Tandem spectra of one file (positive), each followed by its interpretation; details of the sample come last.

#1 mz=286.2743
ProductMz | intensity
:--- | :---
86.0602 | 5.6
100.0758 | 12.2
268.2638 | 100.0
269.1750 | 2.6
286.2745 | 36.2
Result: Assigned ions: 268.2638 C17H34NO+, 100.0758 C5H10NO+, 86.0602 C4H8NO+. Ion C17H36NO2+, likely [M+H]+ of C17H35NO2; structure open. Retention time: 571 s.

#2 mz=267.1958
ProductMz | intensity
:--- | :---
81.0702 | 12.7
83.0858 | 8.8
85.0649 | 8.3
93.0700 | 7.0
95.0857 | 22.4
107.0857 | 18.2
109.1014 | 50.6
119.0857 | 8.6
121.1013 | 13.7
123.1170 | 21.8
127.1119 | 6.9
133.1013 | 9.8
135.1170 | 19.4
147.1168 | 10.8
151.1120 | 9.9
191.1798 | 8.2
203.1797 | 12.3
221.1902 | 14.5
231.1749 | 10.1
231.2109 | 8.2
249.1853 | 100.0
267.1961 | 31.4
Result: Fragment formulas: 249.1853 C16H25O2+, 123.1170 C9H15+, 109.1014 C8H13+, 95.0857 C7H11+. Ion formula C16H27O3+; adduct and structure open. Retention time: 573 s.

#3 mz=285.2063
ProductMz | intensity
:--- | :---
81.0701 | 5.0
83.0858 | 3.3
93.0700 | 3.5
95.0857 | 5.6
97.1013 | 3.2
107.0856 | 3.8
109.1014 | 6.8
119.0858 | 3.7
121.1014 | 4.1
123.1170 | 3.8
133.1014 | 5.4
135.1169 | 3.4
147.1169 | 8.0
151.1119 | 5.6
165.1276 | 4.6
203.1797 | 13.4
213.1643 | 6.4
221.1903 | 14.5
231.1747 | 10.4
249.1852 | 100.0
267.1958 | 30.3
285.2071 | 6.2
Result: Fragments: 267.1958 C16H27O3+, 249.1852 C16H25O2+, 231.1747 C16H23O+, 221.1903 C15H25O+, 203.1797 C15H23+, 147.1169 C11H15+. Ion formula C16H29O4+; adduct and structure open. Retention time: 573 s.

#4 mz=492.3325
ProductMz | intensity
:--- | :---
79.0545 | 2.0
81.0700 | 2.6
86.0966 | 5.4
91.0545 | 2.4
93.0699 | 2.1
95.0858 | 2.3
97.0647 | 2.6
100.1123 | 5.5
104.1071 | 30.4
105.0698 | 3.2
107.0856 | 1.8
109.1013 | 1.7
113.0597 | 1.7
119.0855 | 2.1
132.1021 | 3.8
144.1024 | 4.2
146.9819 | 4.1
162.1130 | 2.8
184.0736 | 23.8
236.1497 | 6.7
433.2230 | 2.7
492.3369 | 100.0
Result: Main product ions: 236.1497 C10H22NO5+, 144.1024 C7H14NO2+, 100.1123 C6H14N+. LDGTS 18:5, C28H45NO6, [M+H]+; lyso-DGTS or lyso-DGTA betaine lipid by its class-specific fragments. Retention time: 574 s.

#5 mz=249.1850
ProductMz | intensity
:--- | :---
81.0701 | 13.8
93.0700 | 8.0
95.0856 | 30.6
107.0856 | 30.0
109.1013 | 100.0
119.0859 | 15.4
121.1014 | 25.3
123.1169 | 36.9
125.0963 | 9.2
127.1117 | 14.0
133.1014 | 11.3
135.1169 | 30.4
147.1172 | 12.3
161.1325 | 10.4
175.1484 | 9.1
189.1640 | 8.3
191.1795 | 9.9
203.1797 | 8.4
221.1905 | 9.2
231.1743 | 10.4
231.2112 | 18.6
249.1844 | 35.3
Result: Peaks explained: 123.1169 C9H15+, 109.1013 C8H13+. Ion formula C16H25O2+; adduct and structure open. Retention time: 574 s.

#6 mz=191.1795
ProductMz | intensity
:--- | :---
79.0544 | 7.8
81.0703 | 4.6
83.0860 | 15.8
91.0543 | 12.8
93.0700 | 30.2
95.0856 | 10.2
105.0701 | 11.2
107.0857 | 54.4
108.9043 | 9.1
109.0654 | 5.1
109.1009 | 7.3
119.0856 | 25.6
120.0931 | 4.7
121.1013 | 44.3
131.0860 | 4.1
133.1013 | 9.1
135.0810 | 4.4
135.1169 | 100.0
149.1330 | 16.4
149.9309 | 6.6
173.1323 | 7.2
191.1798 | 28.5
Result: Fragment formulas: 135.1169 C10H15+, 121.1013 C9H13+, 107.0857 C8H11+, 93.0700 C7H9+. Ion formula C14H23+; adduct and structure open. May be an in-source fragment. Retention time: 577 s.

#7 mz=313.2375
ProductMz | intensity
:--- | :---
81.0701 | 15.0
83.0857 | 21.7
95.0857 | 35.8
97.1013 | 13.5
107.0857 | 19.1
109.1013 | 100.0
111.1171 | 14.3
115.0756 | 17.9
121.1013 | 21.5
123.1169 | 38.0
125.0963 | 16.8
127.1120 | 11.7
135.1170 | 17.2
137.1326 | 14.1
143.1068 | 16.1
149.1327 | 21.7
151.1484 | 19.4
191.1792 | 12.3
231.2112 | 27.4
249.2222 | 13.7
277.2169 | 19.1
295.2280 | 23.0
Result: Fragments: 123.1169 C9H15+, 109.1013 C8H13+, 95.0857 C7H11+. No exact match. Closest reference: Nephrosteranic acid, CCCCCCCCCCCC1OC(=O)C(C)C1C(=O)O ([M+H]+ 299.2217), shifted by +14.0157 (+CH2). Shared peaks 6, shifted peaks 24. So [M+H]+ of C18H32O4. The link is tentative. Retention time: 580 s.

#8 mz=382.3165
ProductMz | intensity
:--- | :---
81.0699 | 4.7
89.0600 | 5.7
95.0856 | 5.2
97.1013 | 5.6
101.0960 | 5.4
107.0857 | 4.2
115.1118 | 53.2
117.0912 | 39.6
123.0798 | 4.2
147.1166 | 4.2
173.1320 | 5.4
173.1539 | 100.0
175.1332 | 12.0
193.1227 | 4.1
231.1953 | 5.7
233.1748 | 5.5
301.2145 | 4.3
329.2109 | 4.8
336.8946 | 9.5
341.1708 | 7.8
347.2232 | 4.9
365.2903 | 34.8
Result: Ion C19H44NO6+, likely [M+NH4]+ of C19H40O6; structure open. Retention time: 581 s.
Possible structures for C19H40O6 [M+NH4]+ (probability): 47% 5,8,11,14-tetramethyl-4,7,10,13,16-pentaoxaicosan-2-ol, CCCCOCC(C)OCC(C)OCC(C)OCC(C)OCC(C)O; 11% CCCCOC(C)COC(C)COC(C)COC(C)COC(C)CO; 9% CC(C)COC(C)COC(C)COC(C)COC(C)COC(C)CO; 33% other

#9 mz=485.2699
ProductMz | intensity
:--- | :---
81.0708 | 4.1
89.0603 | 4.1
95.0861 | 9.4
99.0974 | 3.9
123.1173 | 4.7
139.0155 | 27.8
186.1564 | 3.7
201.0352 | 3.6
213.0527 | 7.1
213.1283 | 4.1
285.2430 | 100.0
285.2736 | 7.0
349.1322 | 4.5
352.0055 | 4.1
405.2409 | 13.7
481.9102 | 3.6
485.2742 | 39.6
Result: No annotation. Retention time: 582 s.

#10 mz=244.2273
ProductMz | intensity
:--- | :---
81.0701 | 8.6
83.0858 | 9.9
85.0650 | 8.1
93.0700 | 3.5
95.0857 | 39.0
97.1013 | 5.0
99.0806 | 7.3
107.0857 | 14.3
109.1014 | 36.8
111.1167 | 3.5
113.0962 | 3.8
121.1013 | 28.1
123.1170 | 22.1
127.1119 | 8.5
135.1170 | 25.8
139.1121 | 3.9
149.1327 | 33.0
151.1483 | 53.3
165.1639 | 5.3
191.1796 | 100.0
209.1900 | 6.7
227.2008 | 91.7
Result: Fragments: 227.2008 C14H27O2+, 191.1796 C14H23+. Ion formula C14H30NO2+; adduct and structure open. Retention time: 582 s.

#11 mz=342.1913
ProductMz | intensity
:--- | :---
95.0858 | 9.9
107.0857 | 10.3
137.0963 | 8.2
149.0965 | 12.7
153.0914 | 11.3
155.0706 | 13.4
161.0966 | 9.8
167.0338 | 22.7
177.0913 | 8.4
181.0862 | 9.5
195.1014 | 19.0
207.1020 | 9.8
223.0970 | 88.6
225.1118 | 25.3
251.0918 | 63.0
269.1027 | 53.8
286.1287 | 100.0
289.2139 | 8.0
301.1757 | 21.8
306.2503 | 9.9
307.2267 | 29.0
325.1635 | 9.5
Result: Main product ions: 286.1287 C13H20NO6+, 269.1027 C13H17O6+, 225.1118 C12H17O4+, 223.0970 C12H15O4+, 195.1014 C11H15O3+, 167.0338 C8H7O4+. Ion formula C17H28NO6+; adduct and structure open. Retention time: 583 s.

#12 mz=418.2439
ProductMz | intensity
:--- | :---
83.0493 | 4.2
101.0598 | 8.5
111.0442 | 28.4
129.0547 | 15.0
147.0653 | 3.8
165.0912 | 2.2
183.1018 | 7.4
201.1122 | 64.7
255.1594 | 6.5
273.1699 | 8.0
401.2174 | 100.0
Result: Assigned ions: 401.2174 C20H33O8+, 273.1699 C14H25O5+, 201.1122 C10H17O4+, 129.0547 C6H9O3+, 111.0442 C6H7O2+, 101.0598 C5H9O2+. Ion formula C20H36NO8+; adduct and structure open. Retention time: 583 s.

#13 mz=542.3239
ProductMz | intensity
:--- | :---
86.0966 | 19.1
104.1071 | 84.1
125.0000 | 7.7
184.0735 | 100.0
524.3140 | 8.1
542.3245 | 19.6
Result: Peaks explained: 184.0735 C5H15NO4P+, 104.1071 C5H14NO+, 86.0966 C5H12N+. Level 3: LPC 20:5 | C28H48NO7P | [M+H]+. Retention time: 585 s.

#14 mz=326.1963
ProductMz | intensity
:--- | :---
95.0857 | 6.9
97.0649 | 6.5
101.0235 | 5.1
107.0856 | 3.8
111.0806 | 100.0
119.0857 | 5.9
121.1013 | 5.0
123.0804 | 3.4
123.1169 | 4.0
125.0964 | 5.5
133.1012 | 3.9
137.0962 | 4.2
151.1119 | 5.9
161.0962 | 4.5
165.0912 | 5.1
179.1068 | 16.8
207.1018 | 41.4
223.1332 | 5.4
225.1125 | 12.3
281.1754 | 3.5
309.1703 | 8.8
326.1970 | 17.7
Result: Fragments: 225.1125 C12H17O4+, 207.1018 C12H15O3+, 179.1068 C11H15O2+, 111.0806 C7H11O+. Ion C17H28NO5+, likely [M+NH4]+ of C17H24O5; structure open. Retention time: 586 s.

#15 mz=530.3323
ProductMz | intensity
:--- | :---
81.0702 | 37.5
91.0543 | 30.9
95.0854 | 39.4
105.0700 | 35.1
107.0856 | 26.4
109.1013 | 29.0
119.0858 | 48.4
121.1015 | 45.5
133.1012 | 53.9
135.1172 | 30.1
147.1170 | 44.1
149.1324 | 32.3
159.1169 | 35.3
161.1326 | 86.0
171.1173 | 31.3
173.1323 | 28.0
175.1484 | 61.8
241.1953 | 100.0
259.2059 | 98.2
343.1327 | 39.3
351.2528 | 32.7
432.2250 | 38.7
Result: Fragments: 259.2059 C18H27O+, 241.1953 C18H25+, 175.1484 C13H19+, 161.1326 C12H17+, 133.1012 C10H13+, 119.0858 C9H11+. Ion C27H48NO9+, likely [M+NH4]+ of C27H44O9; structure open. Retention time: 586 s.

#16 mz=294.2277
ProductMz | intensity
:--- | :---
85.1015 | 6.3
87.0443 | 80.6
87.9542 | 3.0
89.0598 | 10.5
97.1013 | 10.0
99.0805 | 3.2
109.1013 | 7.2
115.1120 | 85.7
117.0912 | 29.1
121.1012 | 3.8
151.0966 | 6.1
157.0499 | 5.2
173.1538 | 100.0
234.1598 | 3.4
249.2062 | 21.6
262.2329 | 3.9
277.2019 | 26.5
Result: Peaks explained: 173.1538 C10H21O2+, 115.1120 C7H15O+, 87.0443 C4H7O2+. Ion C14H32NO5+, likely [M+NH4]+ of C14H28O5; structure open. Retention time: 588 s.
Possible structures for C14H28O5 [M+NH4]+ (probability): 9% 2-[2-(2-butoxypropoxy)propoxy]propyl formate, CCCCOC(C)COC(C)COC(C)COC=O; 7% CCCCOCC(C)OCC(C)OCC(C)OC=O (in silico); 3% CCCCOCCCOCCCOCCCOC=O (in silico); 3% 2-[2-(2-butan-2-yloxypropoxy)propoxy]propyl formate, CCC(C)OC(C)COC(C)COC(C)COC=O; 78% other

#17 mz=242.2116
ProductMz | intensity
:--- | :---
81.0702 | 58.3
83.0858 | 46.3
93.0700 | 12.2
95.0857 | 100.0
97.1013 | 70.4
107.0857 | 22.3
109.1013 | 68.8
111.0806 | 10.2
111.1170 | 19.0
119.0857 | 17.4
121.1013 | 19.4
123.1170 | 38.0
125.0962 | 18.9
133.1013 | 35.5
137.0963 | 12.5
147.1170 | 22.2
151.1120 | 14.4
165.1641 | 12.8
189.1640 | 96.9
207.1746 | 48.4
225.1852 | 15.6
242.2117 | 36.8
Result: Fragments: 189.1640 C14H21+, 109.1013 C8H13+, 97.1013 C7H13+, 95.0857 C7H11+. Ion formula C14H28NO2+; adduct and structure open. Retention time: 588 s.

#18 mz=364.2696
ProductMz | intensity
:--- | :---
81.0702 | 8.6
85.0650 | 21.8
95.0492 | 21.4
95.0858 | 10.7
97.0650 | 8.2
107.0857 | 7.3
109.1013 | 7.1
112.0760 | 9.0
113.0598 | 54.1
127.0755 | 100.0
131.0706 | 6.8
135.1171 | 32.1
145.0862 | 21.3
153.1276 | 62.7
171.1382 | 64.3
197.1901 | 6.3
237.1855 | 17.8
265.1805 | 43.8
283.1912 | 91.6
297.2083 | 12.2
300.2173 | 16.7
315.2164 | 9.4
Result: Assigned ions: 283.1912 C16H27O4+, 171.1382 C10H19O2+, 153.1276 C10H17O+, 127.0755 C7H11O2+. Ion C18H38NO6+, likely [M+NH4]+ of C18H34O6; structure open. Retention time: 589 s.

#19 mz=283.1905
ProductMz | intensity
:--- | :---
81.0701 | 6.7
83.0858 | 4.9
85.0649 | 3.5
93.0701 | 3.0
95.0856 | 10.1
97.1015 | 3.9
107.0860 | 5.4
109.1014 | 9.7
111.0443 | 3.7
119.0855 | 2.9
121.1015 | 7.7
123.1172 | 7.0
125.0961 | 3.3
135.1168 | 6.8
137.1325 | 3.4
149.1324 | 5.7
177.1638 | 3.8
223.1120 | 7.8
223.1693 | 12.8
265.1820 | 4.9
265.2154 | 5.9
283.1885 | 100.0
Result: No confident match or formula. Retention time: 589 s.

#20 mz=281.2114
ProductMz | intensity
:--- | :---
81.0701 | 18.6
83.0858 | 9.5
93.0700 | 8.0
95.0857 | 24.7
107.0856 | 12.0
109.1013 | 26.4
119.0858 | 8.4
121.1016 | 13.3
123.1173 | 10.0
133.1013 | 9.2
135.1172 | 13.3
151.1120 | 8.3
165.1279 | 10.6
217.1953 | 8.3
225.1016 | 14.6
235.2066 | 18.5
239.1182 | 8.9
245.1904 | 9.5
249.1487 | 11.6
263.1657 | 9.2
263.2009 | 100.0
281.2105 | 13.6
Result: Main product ions: 263.2009 C17H27O2+, 235.2066 C16H27O+, 135.1172 C10H15+, 109.1013 C8H13+, 95.0857 C7H11+, 81.0701 C6H9+. Level 3: related to FA 18:2;O, with -CH4 (-16.0313 Da). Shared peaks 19, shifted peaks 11. That gives C17H28O3 ([M+H]+). The formula is firmer than the structure. Retention time: 592 s.

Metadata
Source given for the study: environmental samples
Acquired on: Q Exactive
Study design: An inter-laboratory comparison of LC-MS/MS analysis of a surface dissolved organic matter (DOM) sample from a pier seawater collection, extracted by solid phase extraction. The runs compare different sample amounts or elution preparations of the same DOM extract.
Setting: pier surface seawater
Material: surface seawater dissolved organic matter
Extract: solid phase extraction (PPL)
Project: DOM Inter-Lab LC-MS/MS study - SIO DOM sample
